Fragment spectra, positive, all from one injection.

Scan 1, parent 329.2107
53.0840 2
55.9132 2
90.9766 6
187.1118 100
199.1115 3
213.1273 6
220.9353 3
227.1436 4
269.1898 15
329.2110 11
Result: Likely formula C21H28O3 ([M+H]+, ion C21H29O3+). Likely class: Prenol lipids. Eluted at 7.0 min.
Structure candidates for C21H28O3 [M+H]+, most likely first: 0.49 methyl 7-oxodehydroabietate, COC(=O)C1(C)CCCC2(C)c3ccc(C(C)C)cc3C(=O)CC12 | 0.14 COC(=O)C1(C)CCCC2(C)c3cc(O)c(C(C)C)cc3C=CC12 | 0.06 C=C(C)c1cc(O)cc2c1CCC1C(C)(C(=O)OC)CCCC21C | 0.31 not listed
Peak formulas, by exact mass: 187.1118: C13H15O+ | 213.1273: C15H17O+ | 269.1898: C19H25O+ (C2H4O2 lost) | 329.2110: C21H29O3+ precursor

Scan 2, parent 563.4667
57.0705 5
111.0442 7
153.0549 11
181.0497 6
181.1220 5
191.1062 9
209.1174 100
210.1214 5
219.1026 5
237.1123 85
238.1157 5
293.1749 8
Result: Composition C35H63O5+; not identified further. Eluted at 10.4 min.
Peak formulas, by exact mass: 57.0705: C4H9+ | 111.0442: C6H7O2+ | 153.0549: C8H9O3+ | 181.0497: C9H9O4+ | 181.1220: C11H17O2+ | 191.1062: C12H15O2+ | 209.1174: C12H17O3+ | 237.1123: C13H17O4+ | 293.1749: C17H25O4+

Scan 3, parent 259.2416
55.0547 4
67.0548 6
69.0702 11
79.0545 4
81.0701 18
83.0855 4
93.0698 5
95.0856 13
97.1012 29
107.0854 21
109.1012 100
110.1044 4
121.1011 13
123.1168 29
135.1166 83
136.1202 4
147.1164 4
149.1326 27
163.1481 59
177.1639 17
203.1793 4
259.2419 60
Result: Composition C19H31+; not identified further. Eluted at 7.9 min.
Peak formulas, by exact mass: 55.0547: C4H7+ | 67.0548: C5H7+ | 69.0702: C5H9+ | 81.0701: C6H9+ | 93.0698: C7H9+ | 95.0856: C7H11+ | 97.1012: C7H13+ | 107.0854: C8H11+ | 109.1012: C8H13+ | 121.1011: C9H13+ | 123.1168: C9H15+ | 135.1166: C10H15+ | 147.1164: C11H15+ | 149.1326: C11H17+ | 163.1481: C12H19+ (C7H12 lost) | 177.1639: C13H21+ (C6H10 lost) | 259.2419: C19H31+ precursor

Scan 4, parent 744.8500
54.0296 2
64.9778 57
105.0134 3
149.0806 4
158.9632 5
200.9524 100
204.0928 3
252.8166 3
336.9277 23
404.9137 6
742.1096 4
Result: Not annotated. Eluted at 11.7 min.

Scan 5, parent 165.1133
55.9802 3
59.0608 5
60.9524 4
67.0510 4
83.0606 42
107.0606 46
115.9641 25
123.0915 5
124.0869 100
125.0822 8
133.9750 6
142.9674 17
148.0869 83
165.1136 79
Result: Composition C8H13N4+; not identified further. Eluted at 9.0 min.
Peak formulas, by exact mass: 59.0608: C2H7N2+ | 83.0606: C4H7N2+ (C4H6N2 lost) | 107.0606: C6H7N2+ (C2H6N2 lost) | 123.0915: C7H11N2+ (CH2N2 lost) | 124.0869: C6H10N3+ (C2H3N lost) | 125.0822: C5H9N4+ (C3H4 lost) | 148.0869: C8H10N3+ (NH3 lost) | 165.1136: C8H13N4+ precursor

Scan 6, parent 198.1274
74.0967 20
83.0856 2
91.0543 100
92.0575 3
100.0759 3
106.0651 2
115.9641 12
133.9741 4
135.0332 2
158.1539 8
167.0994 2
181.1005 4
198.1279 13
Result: Composition C14H16N+; not identified further. Likely class: Benzene and substituted derivatives. Eluted at 11.7 min.
Peak formulas, by exact mass: 91.0543: C7H7+ | 181.1005: C14H13+ (NH3 lost) | 198.1279: C14H16N+ precursor

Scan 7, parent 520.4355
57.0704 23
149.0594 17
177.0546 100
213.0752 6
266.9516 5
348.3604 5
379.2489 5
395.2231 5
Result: Likely formula C32H54O4 ([M+NH4]+, ion C32H58NO4+). Eluted at 10.1 min.
Peak formulas, by exact mass: 57.0704: C4H9+ | 149.0594: C9H9O2+ | 177.0546: C10H9O3+

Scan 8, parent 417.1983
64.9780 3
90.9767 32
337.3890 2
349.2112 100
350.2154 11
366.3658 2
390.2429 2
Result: Unassigned. Eluted at 7.9 min.

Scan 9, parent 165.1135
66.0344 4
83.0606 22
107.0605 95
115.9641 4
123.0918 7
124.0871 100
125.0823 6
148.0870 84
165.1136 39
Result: Composition C8H13N4+; not identified further. Eluted at 11.7 min.
Peak formulas, by exact mass: 66.0344: C4H4N+ (C4H9N3 lost) | 83.0606: C4H7N2+ (C4H6N2 lost) | 107.0605: C6H7N2+ (C2H6N2 lost) | 123.0918: C7H11N2+ (CH2N2 lost) | 124.0871: C6H10N3+ (C2H3N lost) | 125.0823: C5H9N4+ (C3H4 lost) | 148.0870: C8H10N3+ (NH3 lost) | 165.1136: C8H13N4+ precursor

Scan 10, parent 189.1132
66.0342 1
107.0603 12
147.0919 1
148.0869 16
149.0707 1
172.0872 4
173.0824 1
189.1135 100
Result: Composition C10H13N4+; not identified further. Eluted at 11.8 min.
Peak formulas, by exact mass: 66.0342: C4H4N+ | 107.0603: C6H7N2+ (C4H6N2 lost) | 148.0869: C8H10N3+ (C2H3N lost) | 172.0872: C10H10N3+ (NH3 lost) | 173.0824: C9H9N4+ (CH4 lost) | 189.1135: C10H13N4+ precursor

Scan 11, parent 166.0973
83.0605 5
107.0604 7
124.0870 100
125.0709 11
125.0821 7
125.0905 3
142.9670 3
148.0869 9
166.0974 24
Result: Likely formula C8H11N3O ([M+H]+, ion C8H12N3O+). Eluted at 11.7 min.
Structure candidates for C8H11N3O [M+H]+, most likely first: 0.09 N-(2,5-dimethylpyrimidin-4-yl)acetamide, CC(=O)Nc1nc(C)ncc1C (in silico) | 0.04 CC(=O)Nc1cnc(C)nc1C (in silico) | 0.04 CC(=O)Nc1nc(C)cnc1C (in silico) | 0.83 not listed
Peak formulas, by exact mass: 83.0605: C4H7N2+ (C4H5NO lost) | 107.0604: C6H7N2+ (C2H5NO lost) | 124.0870: C6H10N3+ (C2H2O lost) | 125.0709: C6H9N2O+ (C2H3N lost) | 148.0869: C8H10N3+ (H2O lost) | 166.0974: C8H12N3O+ precursor

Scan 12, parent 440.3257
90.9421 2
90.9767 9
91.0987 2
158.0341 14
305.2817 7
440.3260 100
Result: Not annotated. Eluted at 8.2 min.

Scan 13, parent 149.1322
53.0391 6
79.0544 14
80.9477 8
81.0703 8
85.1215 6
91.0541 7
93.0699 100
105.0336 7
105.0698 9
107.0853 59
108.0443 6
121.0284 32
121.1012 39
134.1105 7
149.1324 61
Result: Composition C11H17+; not identified further. Eluted at 7.5 min.
Peak formulas, by exact mass: 53.0391: C4H5+ (C7H12 lost) | 79.0544: C6H7+ (C5H10 lost) | 81.0703: C6H9+ (C5H8 lost) | 91.0541: C7H7+ (C4H10 lost) | 93.0699: C7H9+ (C4H8 lost) | 105.0698: C8H9+ (C3H8 lost) | 107.0853: C8H11+ (C3H6 lost) | 121.1012: C9H13+ (C2H4 lost) | 149.1324: C11H17+ precursor

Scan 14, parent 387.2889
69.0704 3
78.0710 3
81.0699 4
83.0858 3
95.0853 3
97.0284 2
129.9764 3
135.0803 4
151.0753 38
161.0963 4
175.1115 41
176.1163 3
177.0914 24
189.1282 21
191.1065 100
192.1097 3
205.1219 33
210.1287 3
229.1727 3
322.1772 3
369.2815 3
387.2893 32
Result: Best ion formula, uncertain: C25H39O3+. Eluted at 7.4 min.
Peak formulas, by exact mass: 135.0803: C9H11O+ | 151.0753: C9H11O2+ | 161.0963: C11H13O+ | 175.1115: C12H15O+ | 177.0914: C11H13O2+ | 189.1282: C13H17O+ | 191.1065: C12H15O2+ | 205.1219: C13H17O2+ | 387.2893: C25H39O3+ precursor

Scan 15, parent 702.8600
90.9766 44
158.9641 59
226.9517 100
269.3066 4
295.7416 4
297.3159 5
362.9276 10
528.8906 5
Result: Not annotated. Eluted at 11.4 min.

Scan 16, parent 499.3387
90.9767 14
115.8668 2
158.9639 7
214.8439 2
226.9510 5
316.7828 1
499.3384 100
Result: Not annotated. Eluted at 7.9 min.

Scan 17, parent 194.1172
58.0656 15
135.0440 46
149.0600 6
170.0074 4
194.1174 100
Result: Likely formula C11H15NO2 ([M+H]+, ion C11H16NO2+). Eluted at 9.7 min.
Structure candidates for C11H15NO2 [M+H]+, most likely first: 0.24 1,3-Benzodioxolylbutanamine, CCC(N)Cc1ccc2c(c1)OCO2 | 0.04 3-[[ethyl(methyl)amino]methyl]benzoic acid, CCN(C)Cc1cccc(C(=O)O)c1 | 0.03 CNC(C)Cc1cccc(C(=O)O)c1 (in silico) | 0.69 not listed
Peak formulas, by exact mass: 58.0656: C3H8N+ | 135.0440: C8H7O2+ (C3H9N lost) | 149.0600: C9H9O2+ (C2H7N lost) | 194.1174: C11H16NO2+ precursor

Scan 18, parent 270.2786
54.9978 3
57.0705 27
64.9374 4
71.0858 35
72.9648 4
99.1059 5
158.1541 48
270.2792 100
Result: Likely formula C17H35NO ([M+H]+, ion C17H36NO+). Eluted at 7.8 min.
Structure candidates for C17H35NO [M+H]+, most likely first: 0.28 N,N-bis(2-ethylhexyl)formamide, CCCCC(CC)CN(C=O)CC(CC)CCCC | 0.06 N,N-dioctylformamide, CCCCCCCCN(C=O)CCCCCCCC | 0.04 N-octylnonanamide, CCCCCCCCNC(=O)CCCCCCCC | 0.62 not listed
Peak formulas, by exact mass: 57.0705: C4H9+ | 71.0858: C5H11+ | 158.1541: C9H20NO+ | 270.2792: C17H36NO+ precursor

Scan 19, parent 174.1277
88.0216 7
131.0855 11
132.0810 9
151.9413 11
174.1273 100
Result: Likely formula C12H15N ([M+H]+, ion C12H16N+). Eluted at 7.2 min.
Structure candidates, most likely first: 0.41 MPTP, CN1CC=C(c2ccccc2)CC1 as [M+H]+ | 0.26 N-(1,2,3,4-tetrahydronaphthalen-1-yl)ethanimine, CC=NC1CCCc2ccccc21 as [M+H]+ | 0.06 2,5-dimethyl-3-phenylpyrrolidin-3-ol, CC1CC(O)(c2ccccc2)C(C)N1 as [M+H-H2O]+ | 0.27 not listed
Peak formulas, by exact mass: 131.0855: C10H11+ (C2H5N lost) | 132.0810: C9H10N+ (C3H6 lost) | 174.1273: C12H16N+ precursor

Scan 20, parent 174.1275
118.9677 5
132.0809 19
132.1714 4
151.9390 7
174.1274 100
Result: Likely formula C12H15N ([M+H]+, ion C12H16N+). Eluted at 8.3 min.
Peak formulas, by exact mass: 132.0809: C9H10N+ (C3H6 lost) | 174.1274: C12H16N+ precursor

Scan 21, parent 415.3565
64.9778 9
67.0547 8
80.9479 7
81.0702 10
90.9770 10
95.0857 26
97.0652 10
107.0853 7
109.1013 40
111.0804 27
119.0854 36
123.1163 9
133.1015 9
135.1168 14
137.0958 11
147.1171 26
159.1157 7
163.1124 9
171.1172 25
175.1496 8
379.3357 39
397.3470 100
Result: Likely formula C28H46O2 ([M+H]+, ion C28H47O2+). Eluted at 7.4 min.
Peak formulas, by exact mass: 67.0547: C5H7+ | 81.0702: C6H9+ | 95.0857: C7H11+ | 97.0652: C6H9O+ | 107.0853: C8H11+ | 109.1013: C8H13+ | 111.0804: C7H11O+ | 119.0854: C9H11+ | 123.1163: C9H15+ | 133.1015: C10H13+ | 135.1168: C10H15+ | 137.0958: C9H13O+ | 147.1171: C11H15+ | 163.1124: C11H15O+ | 171.1172: C13H15+ | 379.3357: C28H43+ (2 H2O lost) | 397.3470: C28H45O+ (H2O lost)

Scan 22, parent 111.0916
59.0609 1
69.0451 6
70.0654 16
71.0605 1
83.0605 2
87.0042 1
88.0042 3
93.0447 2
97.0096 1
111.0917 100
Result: Composition C6H11N2+; not identified further. Eluted at 11.8 min.
Peak formulas, by exact mass: 59.0609: C2H7N2+ (C4H4 lost) | 69.0451: C3H5N2+ (C3H6 lost) | 70.0654: C4H8N+ (C2H3N lost) | 71.0605: C3H7N2+ (C3H4 lost) | 83.0605: C4H7N2+ (C2H4 lost) | 111.0917: C6H11N2+ precursor

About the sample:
Source: Rattus norvegicus
Acquired on: Q Exactive
Preparation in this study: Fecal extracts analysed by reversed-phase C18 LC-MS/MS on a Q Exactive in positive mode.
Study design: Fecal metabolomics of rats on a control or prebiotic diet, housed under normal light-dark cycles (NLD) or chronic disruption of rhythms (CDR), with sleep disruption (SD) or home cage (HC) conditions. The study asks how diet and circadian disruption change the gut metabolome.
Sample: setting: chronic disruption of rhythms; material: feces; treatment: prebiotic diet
Dataset: ONR Primary - Rat - fecal
